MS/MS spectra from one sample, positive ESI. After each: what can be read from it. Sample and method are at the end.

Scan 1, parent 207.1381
[207.138,55](C13H19O2+ (precursor)) [189.127,28](C13H17O+) [165.128,13](C11H17O+) [161.133,25](C12H17+) [149.096,72](C10H13O+) [147.117,24](C11H15+) [123.117,19](C9H15+) [123.081,62](C8H11O+) [121.101,19](C9H13+) [119.086,35](C9H11+) [107.086,31](C8H11+) [105.070,30](C8H9+) [95.086,100](C7H11+) [93.071,18](C7H9+) [91.055,15](C7H7+) [85.029,34](C4H5O2+) [81.071,11](C6H9+) [67.055,31](C5H7+)
Annotation?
Ion formula C13H19O2+; adduct and structure open. Confidence 1.00. Energy setting: 27.5.
Ranked candidates for C13H18O2 [M+H]+: 4-Oxo-b-ionone, CC(=O)C=CC1=C(C)C(=O)CCC1(C)C: 8% | 3,5,5-trimethyl-4-[(E)-3-oxobut-1-enyl]cyclohex-2-en-1-one, CC(=O)C=CC1C(C)=CC(=O)CC1(C)C: 5% | something else: 87%

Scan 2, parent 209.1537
[209.154,64](C13H21O2+ (precursor)) [191.143,20](C13H19O+) [151.112,29](C10H15O+) [149.096,100](C10H13O+) [139.075,15](C8H11O2+) [125.096,19](C8H13O+) [121.102,20](C9H13+) [121.065,13](C8H9O+) [107.086,29](C8H11+) [99.081,31](C6H11O+) [97.065,13](C6H9O+) [95.086,13](C7H11+) [93.071,18](C7H9+) [91.055,13](C7H7+) [83.050,12](C5H7O+) [81.071,12](C6H9+) [69.071,12](C5H9+) [55.055,12](C4H7+)
Which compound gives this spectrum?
Ion formula C13H21O2+; adduct and structure open. Confidence 1.00. Energy setting: 27.5.

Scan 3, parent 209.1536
[209.154,43](C13H21O2+ (precursor)) [165.128,100](C11H17O+) [149.133,8](C11H17+) [149.096,11](C10H13O+) [149.060,12] [123.117,8](C9H15+) [123.081,12](C8H11O+) [121.101,17](C9H13+) [121.065,11](C8H9O+) [109.065,12](C7H9O+) [107.086,10](C8H11+) [106.042,8] [95.086,13](C7H11+) [95.050,11](C6H7O+) [91.055,10](C7H7+) [81.071,11](C6H9+) [81.034,12](C5H5O+) [69.034,14](C4H5O+)
Identity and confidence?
Ion formula C13H21O2+; adduct and structure open. Confidence 1.00. Energy setting: 27.5.

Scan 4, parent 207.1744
[207.174,47](C14H23O+ (precursor)) [189.164,100](C14H21+) [153.055,14] [149.133,64](C11H17+) [147.117,46](C11H15+) [133.101,48](C10H13+) [121.101,19](C9H13+) [119.086,62](C9H11+) [109.102,22](C8H13+) [107.086,36](C8H11+) [105.070,50](C8H9+) [95.086,61](C7H11+) [93.071,39](C7H9+) [91.055,26](C7H7+) [81.071,42](C6H9+) [79.055,17](C6H7+) [69.071,18](C5H9+) [67.055,31](C5H7+)
Annotation?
Ion formula C14H23O+; adduct and structure open. Confidence 1.00. Energy setting: 27.5.
Ranked candidates for C14H22O [M+H]+: alpha-Irone, CC(=O)C=CC1C(C)=CCC(C)C1(C)C: 10% | something else: 90%

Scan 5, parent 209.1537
[209.154,48](C13H21O2+ (precursor)) [165.128,100](C11H17O+) [149.133,12](C11H17+) [137.096,33](C9H13O+) [135.081,11](C9H11O+) [133.101,40](C10H13+) [126.011,34] [123.081,11](C8H11O+) [121.101,25](C9H13+) [109.065,45](C7H9O+) [107.086,23](C8H11+) [105.070,11](C8H9+) [95.086,12](C7H11+) [95.050,22](C6H7O+) [91.055,12](C7H7+) [81.071,18](C6H9+) [81.034,10](C5H5O+) [69.034,15](C4H5O+)
Best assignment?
Ion formula C13H21O2+; adduct and structure open. Confidence 1.00. Energy setting: 27.5.

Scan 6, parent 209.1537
[209.154,64](C13H21O2+ (precursor)) [191.143,20](C13H19O+) [151.112,29](C10H15O+) [149.096,100](C10H13O+) [139.075,15](C8H11O2+) [125.096,19](C8H13O+) [121.102,20](C9H13+) [121.065,13](C8H9O+) [107.086,29](C8H11+) [99.081,31](C6H11O+) [97.065,13](C6H9O+) [95.086,13](C7H11+) [93.071,18](C7H9+) [91.055,13](C7H7+) [83.050,12](C5H7O+) [81.071,12](C6H9+) [69.071,12](C5H9+) [55.055,12](C4H7+)
Annotation?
Ion formula C13H21O2+; adduct and structure open. Confidence 1.00. Energy setting: 27.5.

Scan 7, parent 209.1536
[209.154,11](C13H21O2+ (precursor)) [191.144,11](C13H19O+) [165.127,16](C11H17O+) [151.112,23](C10H15O+) [149.133,16](C11H17+) [137.096,80](C9H13O+) [135.081,16](C9H11O+) [133.101,100](C10H13+) [121.101,28](C9H13+) [121.065,13](C8H9O+) [109.102,13](C8H13+) [109.065,16](C7H9O+) [107.086,36](C8H11+) [105.071,11](C8H9+) [91.055,15](C7H7+) [83.050,13](C5H7O+) [81.071,20](C6H9+) [55.055,12](C4H7+)
What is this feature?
Ion formula C13H21O2+; adduct and structure open. Confidence 1.00. Energy setting: 27.5.
Ranked candidates for C13H20O2 [M+H]+: CC1=CC(=O)CC(C)(C)C1C=CC(C)O: 35% | something else: 65%

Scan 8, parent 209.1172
[209.117,40](C12H17O3+ (precursor)) [177.055,41] [167.143,33] [153.091,29](C9H13O2+) [149.096,57](C10H13O+) [149.060,56](C9H9O2+) [145.101,30](C11H13+) [131.086,74](C10H11+) [121.101,41](C9H13+) [121.065,70](C8H9O+) [107.086,57](C8H11+) [106.042,37](C7H6O+•) [95.050,100](C6H7O+) [93.070,46](C7H9+) [91.055,48](C7H7+) [83.050,54](C5H7O+) [79.055,39](C6H7+) [55.055,35](C4H7+)
What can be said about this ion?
Ion formula C12H17O3+; adduct and structure open. Confidence 1.00. Energy setting: 27.5.

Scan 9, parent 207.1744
[207.174,67](C14H23O+ (precursor)) [189.164,96](C14H21+) [163.148,15](C12H19+) [151.112,19](C10H15O+) [147.117,39](C11H15+) [135.117,100](C10H15+) [133.101,51](C10H13+) [123.081,14](C8H11O+) [119.086,46](C9H11+) [109.102,17](C8H13+) [107.086,69](C8H11+) [105.070,31](C8H9+) [95.086,41](C7H11+) [93.070,33](C7H9+) [91.055,16](C7H7+) [81.071,24](C6H9+) [79.055,13](C6H7+) [67.055,17](C5H7+)
Best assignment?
Ion formula C14H23O+; adduct and structure open. Confidence 1.00. Energy setting: 27.5.

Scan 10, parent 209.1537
[209.154,37](C13H21O2+ (precursor)) [165.128,100](C11H17O+) [151.112,7](C10H15O+) [149.133,7](C11H17+) [149.096,10](C10H13O+) [123.117,8](C9H15+) [123.081,11](C8H11O+) [121.102,15](C9H13+) [119.086,6](C9H11+) [109.065,10](C7H9O+) [107.086,12](C8H11+) [105.070,5](C8H9+) [95.086,8](C7H11+) [95.050,6](C6H7O+) [93.071,5](C7H9+) [81.071,7](C6H9+) [81.034,10](C5H5O+) [69.034,11](C4H5O+)
What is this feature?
Ion formula C13H21O2+; adduct and structure open. Confidence 1.00. Energy setting: 27.5.

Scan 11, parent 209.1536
[209.153,33](C13H21O2+ (precursor)) [177.055,26] [167.143,80](C11H19O+) [151.112,44](C10H15O+) [149.060,41] [125.096,16](C8H13O+) [121.065,39](C8H9O+) [109.102,22](C8H13+) [107.086,26](C8H11+) [106.042,29](C7H6O+•) [95.050,29](C6H7O+) [93.070,24](C7H9+) [91.055,25](C7H7+) [83.086,48](C6H11+) [83.050,100](C5H7O+) [81.071,16](C6H9+) [55.055,79](C4H7+) [55.019,17](C3H3O+)
Best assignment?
Ion formula C13H21O2+; adduct and structure open. Confidence 1.00. Energy setting: 27.5.

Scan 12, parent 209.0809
[209.081,27](C11H13O4+ (precursor)) [181.086,19](C10H13O3+) [177.055,51](C10H9O3+) [153.091,18](C9H13O2+) [149.060,100](C9H9O2+) [134.036,15](C8H6O2+•) [125.060,20](C7H9O2+) [121.065,83](C8H9O+) [106.042,83](C7H6O+•) [103.055,24](C8H7+) [97.065,14](C6H9O+) [95.050,20](C6H7O+) [93.070,20](C7H9+) [93.034,30](C6H5O+) [91.055,49](C7H7+) [78.047,14](C6H6+•) [65.039,16](C5H5+) [55.019,21](C3H3O+)
Which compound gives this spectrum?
Ion formula C11H13O4+; adduct and structure open. Confidence 1.00. Energy setting: 27.5.

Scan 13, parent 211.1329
[211.133,19](C12H19O3+ (precursor)) [193.122,39](C12H17O2+) [175.112,18](C12H15O+) [147.117,20](C11H15+) [137.060,32](C8H9O2+) [119.086,20](C9H11+) [105.070,30](C8H9+) [95.086,19](C7H11+) [95.050,34](C6H7O+) [93.071,21](C7H9+) [91.055,41](C7H7+) [83.086,34](C6H11+) [83.050,54](C5H7O+) [81.071,44](C6H9+) [81.034,100](C5H5O+) [79.055,37](C6H7+) [67.055,36](C5H7+) [55.055,42](C4H7+)
Identity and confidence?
Ion formula C12H19O3+; adduct and structure open. Confidence 1.00. Energy setting: 27.5.
Ranked candidates for C12H18O3 [M+H]+: 2-furan-octanoic acid, O=C(O)CCCCCCCc1ccco1: 47% | something else: 53%

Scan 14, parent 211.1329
[211.132,17](C12H19O3+ (precursor)) [193.123,39](C12H17O2+) [175.112,17](C12H15O+) [157.101,16](C12H13+) [147.117,15](C11H15+) [129.070,14](C10H9+) [119.086,21](C9H11+) [105.070,25](C8H9+) [95.050,33](C6H7O+) [93.070,18](C7H9+) [91.055,38](C7H7+) [83.086,32](C6H11+) [83.050,50](C5H7O+) [81.071,39](C6H9+) [81.034,100](C5H5O+) [79.055,34](C6H7+) [67.055,31](C5H7+) [55.055,45](C4H7+)
Identity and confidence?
Ion formula C12H19O3+; adduct and structure open. Confidence 1.00. Energy setting: 27.5.
Ranked candidates for C12H18O3 [M+H]+: 2-furan-octanoic acid, O=C(O)CCCCCCCc1ccco1: 47% | something else: 53%

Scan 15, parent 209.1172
[209.117,40](C12H17O3+ (precursor)) [177.055,41] [167.143,33] [153.091,29](C9H13O2+) [149.096,57](C10H13O+) [149.060,56](C9H9O2+) [145.101,30](C11H13+) [131.086,74](C10H11+) [121.101,41](C9H13+) [121.065,70](C8H9O+) [107.086,57](C8H11+) [106.042,37](C7H6O+•) [95.050,100](C6H7O+) [93.070,46](C7H9+) [91.055,48](C7H7+) [83.050,54](C5H7O+) [79.055,39](C6H7+) [55.055,35](C4H7+)
Which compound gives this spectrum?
Ion formula C12H17O3+; adduct and structure open. Confidence 1.00. Energy setting: 27.5.

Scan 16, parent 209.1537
[209.154,62](C13H21O2+ (precursor)) [191.144,21](C13H19O+) [177.055,22] [153.091,17](C9H13O2+) [151.112,29](C10H15O+) [149.096,100](C10H13O+) [149.060,39] [125.096,19](C8H13O+) [121.101,19](C9H13+) [121.065,37](C8H9O+) [107.086,29](C8H11+) [106.042,33](C7H6O+•) [99.081,28](C6H11O+) [95.050,19](C6H7O+) [93.071,28](C7H9+) [91.055,29](C7H7+) [83.050,22](C5H7O+) [55.055,17](C4H7+)
What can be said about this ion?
Ion formula C13H21O2+; adduct and structure open. Confidence 1.00. Energy setting: 27.5.

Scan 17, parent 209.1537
[209.154,100](C13H21O2+ (precursor)) [191.143,93](C13H19O+) [173.133,21](C13H17+) [165.128,31](C11H17O+) [153.091,16](C9H13O2+) [135.080,16](C9H11O+) [125.096,65](C8H13O+) [121.101,14](C9H13+) [121.065,10](C8H9O+) [109.065,13](C7H9O+) [107.086,31](C8H11+) [95.086,10](C7H11+) [85.066,10](C5H9O+) [83.050,18](C5H7O+) [81.071,14](C6H9+) [69.034,21](C4H5O+) [67.055,10](C5H7+) [57.071,11](C4H9+)
What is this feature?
Ion formula C13H21O2+; adduct and structure open. Confidence 1.00. Energy setting: 27.5.

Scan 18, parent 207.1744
[207.174,65](C14H23O+ (precursor)) [189.164,85](C14H21+) [153.055,71] [151.112,14](C10H15O+) [147.117,38](C11H15+) [141.055,15] [135.117,100](C10H15+) [133.101,45](C10H13+) [119.086,45](C9H11+) [109.102,17](C8H13+) [107.086,66](C8H11+) [105.070,35](C8H9+) [95.086,38](C7H11+) [93.070,39](C7H9+) [91.055,18](C7H7+) [81.071,29](C6H9+) [79.055,16](C6H7+) [67.055,68](C5H7+)
Annotation?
Ion formula C14H23O+; adduct and structure open. Confidence 1.00. Energy setting: 27.5.

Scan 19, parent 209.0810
[209.081,21](C11H13O4+ (precursor)) [181.086,20](C10H13O3+) [177.055,43](C10H9O3+) [153.091,18](C9H13O2+) [149.060,100](C9H9O2+) [134.037,16](C8H6O2+•) [125.060,22](C7H9O2+) [121.065,82](C8H9O+) [106.042,80](C7H6O+•) [103.055,21](C8H7+) [95.050,20](C6H7O+) [93.071,17](C7H9+) [93.034,32](C6H5O+) [91.055,50](C7H7+) [78.047,13](C6H6+•) [75.045,11](C3H7O2+) [65.039,12](C5H5+) [55.019,15](C3H3O+)
Annotation?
Ion formula C11H13O4+; adduct and structure open. Confidence 1.00. Energy setting: 27.5.

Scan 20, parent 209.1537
[209.154,54](C13H21O2+ (precursor)) [191.143,51](C13H19O+) [177.055,19] [149.133,19](C11H17+) [149.060,37] [137.096,81](C9H13O+) [135.080,36](C9H11O+) [133.101,100](C10H13+) [125.097,25](C8H13O+) [121.101,29](C9H13+) [121.065,30](C8H9O+) [109.065,20](C7H9O+) [107.086,58](C8H11+) [106.042,25](C7H6O+•) [93.071,18](C7H9+) [91.055,29](C7H7+) [81.071,27](C6H9+) [79.055,20](C6H7+)
Which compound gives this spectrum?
Ion formula C13H21O2+; adduct and structure open. Confidence 1.00. Energy setting: 27.5.
Ranked candidates for C13H20O2 [M+H]+: CC1=CC(=O)CC(C)(C)C1C=CC(C)O: 35% | something else: 65%

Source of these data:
Study organism: Syzygium hancei
MS platform: Q Exactive
Title: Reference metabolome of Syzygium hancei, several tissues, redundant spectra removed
